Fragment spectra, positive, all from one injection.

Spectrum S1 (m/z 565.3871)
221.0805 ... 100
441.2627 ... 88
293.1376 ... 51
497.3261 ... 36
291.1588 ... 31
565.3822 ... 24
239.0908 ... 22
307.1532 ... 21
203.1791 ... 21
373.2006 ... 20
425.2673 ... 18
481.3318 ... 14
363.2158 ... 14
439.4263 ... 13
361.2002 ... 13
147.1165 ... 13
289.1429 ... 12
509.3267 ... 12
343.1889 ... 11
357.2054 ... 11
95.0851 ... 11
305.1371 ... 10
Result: Ion formula probably C36H53O5+. Confidence 0.81. Eluted at 14.8 min.
Peaks: 565.3822 precursor | 497.3261 C31H45O5+ (loss of C5H8) | 441.2627 C27H37O5+ (loss of C9H16) | 425.2673 C27H37O4+ (loss of C9H16O) | 373.2006 C22H29O5+ (loss of C14H24) | 363.2158 C21H31O5+ | 361.2002 C21H29O5+ | 357.2054 C22H29O4+ | 343.1889 C21H27O4+ | 307.1532 C17H23O5+ | 305.1371 C17H21O5+ | 293.1376 C16H21O5+ | 291.1588 C17H23O4+ | 289.1429 C17H21O4+ | 239.0908 C12H15O5+ | 221.0805 C12H13O4+ | 203.1791 C15H23+ | 147.1165 C11H15+ | 95.0851 C7H11+

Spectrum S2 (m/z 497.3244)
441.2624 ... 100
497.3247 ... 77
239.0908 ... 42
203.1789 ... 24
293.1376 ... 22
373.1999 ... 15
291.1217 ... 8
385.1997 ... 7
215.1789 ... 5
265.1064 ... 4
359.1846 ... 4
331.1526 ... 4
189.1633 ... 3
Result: Formula only (level 4): ion C31H45O5+; adduct uncertain. May be an in-source fragment of S1. Eluted at 14.8 min.
Peaks: 497.3247 precursor | 441.2624 C27H37O5+ (loss of C4H8) | 385.1997 C23H29O5+ (loss of C8H16) | 373.1999 C22H29O5+ (loss of C9H16) | 293.1376 C16H21O5+ | 291.1217 C16H19O5+ | 265.1064 C14H17O5+ | 239.0908 C12H15O5+ | 215.1789 C16H23+ | 203.1789 C15H23+

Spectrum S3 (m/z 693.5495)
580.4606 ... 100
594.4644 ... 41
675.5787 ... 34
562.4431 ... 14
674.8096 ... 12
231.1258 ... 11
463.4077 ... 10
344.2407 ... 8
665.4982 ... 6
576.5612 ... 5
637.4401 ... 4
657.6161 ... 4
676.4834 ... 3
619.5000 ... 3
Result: No annotation. Eluted at 14.8 min.

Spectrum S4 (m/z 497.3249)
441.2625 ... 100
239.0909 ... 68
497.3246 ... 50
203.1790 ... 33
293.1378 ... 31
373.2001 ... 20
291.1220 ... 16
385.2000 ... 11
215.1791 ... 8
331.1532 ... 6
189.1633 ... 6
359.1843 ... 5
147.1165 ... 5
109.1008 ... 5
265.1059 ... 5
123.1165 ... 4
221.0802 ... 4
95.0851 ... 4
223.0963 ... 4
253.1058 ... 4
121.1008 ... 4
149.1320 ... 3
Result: Formula only (level 4): ion C31H45O5+; adduct uncertain. Eluted at 15.0 min.
Peaks: 497.3246 precursor | 441.2625 C27H37O5+ (loss of C4H8) | 385.2000 C23H29O5+ (loss of C8H16) | 373.2001 C22H29O5+ (loss of C9H16) | 359.1843 C21H27O5+ (loss of C10H18) | 331.1532 C19H23O5+ (loss of C12H22) | 293.1378 C16H21O5+ | 291.1220 C16H19O5+ | 265.1059 C14H17O5+ | 239.0909 C12H15O5+ | 221.0802 C12H13O4+ | 215.1791 C16H23+ | 203.1790 C15H23+ | 189.1633 C14H21+ | 147.1165 C11H15+ | 123.1165 C9H15+ | 109.1008 C8H13+

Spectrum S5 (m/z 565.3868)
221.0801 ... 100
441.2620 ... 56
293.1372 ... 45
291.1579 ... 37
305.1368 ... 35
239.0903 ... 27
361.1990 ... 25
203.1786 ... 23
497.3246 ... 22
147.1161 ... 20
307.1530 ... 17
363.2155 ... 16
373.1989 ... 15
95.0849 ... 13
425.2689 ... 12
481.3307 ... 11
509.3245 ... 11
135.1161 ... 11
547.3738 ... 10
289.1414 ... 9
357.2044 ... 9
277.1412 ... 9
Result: Ion formula C36H53O5+; adduct and structure open. Class: Prenol lipids. Confidence 0.92. Eluted at 15.3 min.
Peaks: 509.3245 C32H45O5+ (loss of C4H8) | 497.3246 C31H45O5+ (loss of C5H8) | 481.3307 C31H45O4+ (loss of C5H8O) | 441.2620 C27H37O5+ (loss of C9H16) | 373.1989 C22H29O5+ (loss of C14H24) | 363.2155 C21H31O5+ | 361.1990 C21H29O5+ | 357.2044 C22H29O4+ | 307.1530 C17H23O5+ | 305.1368 C17H21O5+ | 293.1372 C16H21O5+ | 291.1579 C17H23O4+ | 289.1414 C17H21O4+ | 239.0903 C12H15O5+ | 221.0801 C12H13O4+ | 203.1786 C15H23+ | 147.1161 C11H15+ | 135.1161 C10H15+ | 95.0849 C7H11+

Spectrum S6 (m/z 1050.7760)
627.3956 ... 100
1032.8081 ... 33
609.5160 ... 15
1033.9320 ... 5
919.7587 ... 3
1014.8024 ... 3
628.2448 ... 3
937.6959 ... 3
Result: No confident match or formula. Eluted at 15.3 min.

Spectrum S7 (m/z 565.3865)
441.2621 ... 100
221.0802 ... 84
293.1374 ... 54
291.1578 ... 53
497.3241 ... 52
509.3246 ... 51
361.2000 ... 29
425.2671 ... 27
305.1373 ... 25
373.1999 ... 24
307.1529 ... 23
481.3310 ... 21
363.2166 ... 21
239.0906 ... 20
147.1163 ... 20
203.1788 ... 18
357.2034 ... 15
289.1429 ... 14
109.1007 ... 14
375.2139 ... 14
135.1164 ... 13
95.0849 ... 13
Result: Ion formula C36H53O5+; adduct and structure open. Class: Prenol lipids. Confidence 0.92. Eluted at 15.6 min.
Peaks: 509.3246 C32H45O5+ (loss of C4H8) | 497.3241 C31H45O5+ (loss of C5H8) | 481.3310 C31H45O4+ (loss of C5H8O) | 441.2621 C27H37O5+ (loss of C9H16) | 425.2671 C27H37O4+ (loss of C9H16O) | 375.2139 C22H31O5+ (loss of C14H22) | 373.1999 C22H29O5+ (loss of C14H24) | 363.2166 C21H31O5+ | 361.2000 C21H29O5+ | 307.1529 C17H23O5+ | 305.1373 C17H21O5+ | 293.1374 C16H21O5+ | 291.1578 C17H23O4+ | 289.1429 C17H21O4+ | 239.0906 C12H15O5+ | 221.0802 C12H13O4+ | 203.1788 C15H23+ | 147.1163 C11H15+ | 135.1164 C10H15+ | 109.1007 C8H13+ | 95.0849 C7H11+

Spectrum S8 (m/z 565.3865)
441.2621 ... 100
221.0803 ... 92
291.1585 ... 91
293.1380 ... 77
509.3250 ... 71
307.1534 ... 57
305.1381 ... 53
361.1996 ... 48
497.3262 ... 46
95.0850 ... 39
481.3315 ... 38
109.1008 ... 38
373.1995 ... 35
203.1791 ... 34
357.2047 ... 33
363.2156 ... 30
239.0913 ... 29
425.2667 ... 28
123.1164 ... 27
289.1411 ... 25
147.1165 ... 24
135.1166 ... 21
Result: Ion formula C36H53O5+; adduct and structure open. Confidence 0.92. Eluted at 15.8 min.
Peaks: 509.3250 C32H45O5+ (loss of C4H8) | 497.3262 C31H45O5+ (loss of C5H8) | 441.2621 C27H37O5+ (loss of C9H16) | 425.2667 C27H37O4+ (loss of C9H16O) | 373.1995 C22H29O5+ (loss of C14H24) | 363.2156 C21H31O5+ | 361.1996 C21H29O5+ | 357.2047 C22H29O4+ | 307.1534 C17H23O5+ | 305.1381 C17H21O5+ | 293.1380 C16H21O5+ | 291.1585 C17H23O4+ | 239.0913 C12H15O5+ | 221.0803 C12H13O4+ | 203.1791 C15H23+ | 147.1165 C11H15+ | 135.1166 C10H15+ | 123.1164 C9H15+ | 109.1008 C8H13+ | 95.0850 C7H11+

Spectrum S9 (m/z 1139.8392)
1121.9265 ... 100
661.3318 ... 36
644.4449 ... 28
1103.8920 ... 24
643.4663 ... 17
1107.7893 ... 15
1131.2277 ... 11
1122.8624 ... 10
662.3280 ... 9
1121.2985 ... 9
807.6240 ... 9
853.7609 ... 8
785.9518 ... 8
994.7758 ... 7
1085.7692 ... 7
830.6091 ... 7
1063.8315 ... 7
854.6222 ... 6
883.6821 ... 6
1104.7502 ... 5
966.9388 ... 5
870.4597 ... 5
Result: Unknown. Eluted at 15.8 min.

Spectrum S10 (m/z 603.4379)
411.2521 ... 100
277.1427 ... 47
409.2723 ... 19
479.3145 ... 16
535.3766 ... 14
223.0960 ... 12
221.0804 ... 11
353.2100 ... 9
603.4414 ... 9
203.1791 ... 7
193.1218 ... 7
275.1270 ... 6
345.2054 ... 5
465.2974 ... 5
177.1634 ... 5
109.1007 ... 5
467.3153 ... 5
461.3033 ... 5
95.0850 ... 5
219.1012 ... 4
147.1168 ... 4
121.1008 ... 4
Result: Ion formula probably C40H59O4+. Confidence 0.51. Eluted at 15.8 min.
Peaks: 603.4414 precursor | 535.3766 C35H51O4+ (loss of C5H8) | 479.3145 C31H43O4+ (loss of C9H16) | 467.3153 C30H43O4+ (loss of C10H16) | 465.2974 C30H41O4+ (loss of C10H18) | 461.3033 C31H41O3+ (loss of C9H18O) | 411.2521 C26H35O4+ (loss of C14H24) | 409.2723 C27H37O3+ (loss of C13H22O) | 353.2100 C23H29O3+ | 345.2054 C21H29O4+ | 277.1427 C16H21O4+ | 275.1270 C16H19O4+ | 223.0960 C12H15O4+ | 221.0804 C12H13O4+ | 219.1012 C13H15O3+ | 203.1791 C15H23+ | 193.1218 C12H17O2+ | 177.1634 C13H21+ | 109.1007 C8H13+ | 95.0850 C7H11+

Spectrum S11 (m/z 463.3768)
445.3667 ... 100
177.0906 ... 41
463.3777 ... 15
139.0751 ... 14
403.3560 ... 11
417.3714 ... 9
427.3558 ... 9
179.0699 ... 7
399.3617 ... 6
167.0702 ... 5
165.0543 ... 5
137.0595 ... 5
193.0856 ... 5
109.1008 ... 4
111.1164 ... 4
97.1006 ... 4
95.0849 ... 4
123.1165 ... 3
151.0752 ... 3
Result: Likely formula C29H50O4 ([M+H]+, ion C29H51O4+). Confidence 0.86. Eluted at 15.8 min.
Candidates for C29H50O4 [M+H]+, with the chance of each: 12% CC1=C(C)C(=O)C2(CCC(C)(O)CCCC(C)CCCC(C)CCCC(C)C)OC2(C)C1=O | 11% Alpha-Tocospiro A, CC(=O)C1(O)C(C)=C(C)C(=O)C12CCC(C)(CCCC(C)CCCC(C)CCCC(C)C)O2 | 11% CC1=C(CCC(C)(O)CCCC(C)CCCC(C)CCCC(C)C)C(=O)C2(C)OC2(C)C1=O | 5% CC(=O)C12OC(C)(CCCC(C)CCCC(C)CCCC(C)C)CCC1(O)C(=O)C(C)=C2C | 3% CC1=C2CCC(C)(CCCC(C)CCCC(C)CCCC(C)C)OC23OC3(C)C(C)(O)C1=O | 58% other
Peaks: 463.3777 precursor | 445.3667 C29H49O3+ (loss of H2O) | 427.3558 C29H47O2+ (loss of 2 H2O) | 417.3714 C28H49O2+ (loss of CH2O2) | 403.3560 C27H47O2+ (loss of C2H4O2) | 399.3617 C28H47O+ (loss of CH2O2 + H2O) | 193.0856 C11H13O3+ | 179.0699 C10H11O3+ | 177.0906 C11H13O2+ | 167.0702 C9H11O3+ | 165.0543 C9H9O3+ | 139.0751 C8H11O2+ | 137.0595 C8H9O2+ | 111.1164 C8H15+ | 109.1008 C8H13+

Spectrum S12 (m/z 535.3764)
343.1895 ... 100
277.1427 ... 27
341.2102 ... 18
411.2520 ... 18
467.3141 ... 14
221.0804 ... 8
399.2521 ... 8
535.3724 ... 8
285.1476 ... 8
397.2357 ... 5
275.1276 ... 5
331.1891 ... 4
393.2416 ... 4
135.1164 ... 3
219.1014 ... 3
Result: Ion formula probably C35H51O4+. Class: Prenol lipids. Confidence 0.76. Eluted at 16.0 min.
Peaks: 535.3724 precursor | 467.3141 C30H43O4+ (loss of C5H8) | 411.2520 C26H35O4+ (loss of C9H16) | 399.2521 C25H35O4+ (loss of C10H16) | 397.2357 C25H33O4+ (loss of C10H18) | 343.1895 C21H27O4+ (loss of C14H24) | 341.2102 C22H29O3+ (loss of C13H22O) | 331.1891 C20H27O4+ | 285.1476 C18H21O3+ | 277.1427 C16H21O4+ | 275.1276 C16H19O4+ | 221.0804 C12H13O4+

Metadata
Source given for the study: soil microbial community
Mass spectrometer: LTQ Orbitrap Velos Pro
Time: 30 min after wet-up
Method: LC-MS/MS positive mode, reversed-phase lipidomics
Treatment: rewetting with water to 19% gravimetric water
Material: arid grassland soil
Project: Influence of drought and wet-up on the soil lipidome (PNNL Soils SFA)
